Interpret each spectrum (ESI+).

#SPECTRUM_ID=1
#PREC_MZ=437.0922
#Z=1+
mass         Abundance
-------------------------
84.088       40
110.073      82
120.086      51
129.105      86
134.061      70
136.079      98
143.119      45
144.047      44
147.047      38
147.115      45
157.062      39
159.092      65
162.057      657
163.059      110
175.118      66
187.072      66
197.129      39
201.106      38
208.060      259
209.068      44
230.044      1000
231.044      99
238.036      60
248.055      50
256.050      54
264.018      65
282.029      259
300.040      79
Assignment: Composition C20H18N2NaO8+; not identified further. (p = 0.94). Retention time: 2.8 min.
Fragment ions: 248.055 C12H10NO5+; 230.044 C10H9NNaO4+; 209.068 C11H10N2NaO+; 208.060 C10H10NO4+; 159.092 C10H11N2+

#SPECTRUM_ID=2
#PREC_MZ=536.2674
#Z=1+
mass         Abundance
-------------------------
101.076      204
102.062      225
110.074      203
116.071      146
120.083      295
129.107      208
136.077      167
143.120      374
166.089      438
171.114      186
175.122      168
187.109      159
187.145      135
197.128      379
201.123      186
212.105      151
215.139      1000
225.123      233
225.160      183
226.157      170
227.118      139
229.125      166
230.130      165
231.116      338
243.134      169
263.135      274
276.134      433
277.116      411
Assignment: Ion C25H38N5O8+, likely [M+H]+ of C25H37N5O8; structure open. (p = 0.90). Retention time: 3.6 min.
Fragment ions: 276.134 C14H18N3O3+; 263.135 C9H19N4O5+; 243.134 C11H19N2O4+; 230.130 C13H16N3O+; 227.118 C14H15N2O+; 225.160 C12H21N2O2+; 225.123 C9H15N5O2+•; 215.139 C10H19N2O3+; 212.105 C11H16O4+•; 201.123 C9H17N2O3+; 187.145 C9H19N2O2+; 187.109 C8H15N2O3+; 136.077 C8H10NO+; 116.071 C5H10NO2+

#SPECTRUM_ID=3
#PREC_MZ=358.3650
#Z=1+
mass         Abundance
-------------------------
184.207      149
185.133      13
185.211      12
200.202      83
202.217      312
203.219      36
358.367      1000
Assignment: Composition C22H48NO2+; not identified further. (p = 0.99). Retention time: 4.7 min.
Fragment ions: 358.367 C22H48NO2+ precursor; 202.217 C12H28NO+; 200.202 C12H26NO+; 184.207 C12H26N+
Structure candidates for C22H48NO2 [M]+, most likely first: C[N+](C)(CCCCCCCCCCO)CCCCCCCCCCO (in silico), p=0.12; CCCCCCCCC(O)C[N+](C)(C)CC(O)CCCCCCCC (in silico), p=0.04; not listed, p=0.84

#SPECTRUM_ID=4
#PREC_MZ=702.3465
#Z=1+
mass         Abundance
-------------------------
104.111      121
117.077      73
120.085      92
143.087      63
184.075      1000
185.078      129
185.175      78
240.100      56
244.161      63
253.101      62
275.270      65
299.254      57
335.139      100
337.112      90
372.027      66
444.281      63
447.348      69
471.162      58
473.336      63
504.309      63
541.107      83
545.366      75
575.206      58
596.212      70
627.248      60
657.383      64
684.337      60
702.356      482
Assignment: Ion C34H47F3N9O2S+; neutral C34H46F3N9O2S, RDBE 15; structure open. Retention time: 6.3 min.
Fragment ions: 702.356 C34H47F3N9O2S+ precursor; 471.162 C27H26F3O2S+; 299.254 C19H33F2+; 275.270 C15H35N2O2+; 244.161 C12H20F2N3+; 143.087 C8H12FO+; 120.085 C5H14NS+

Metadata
Organism or sample type: Mus musculus
Instrument: maXis 4G
Sample metadata: treatment: PLT bile acid gavage; material: caecum; extract: methanol-water (7:3)
Data set: Bile acids gavage experiment
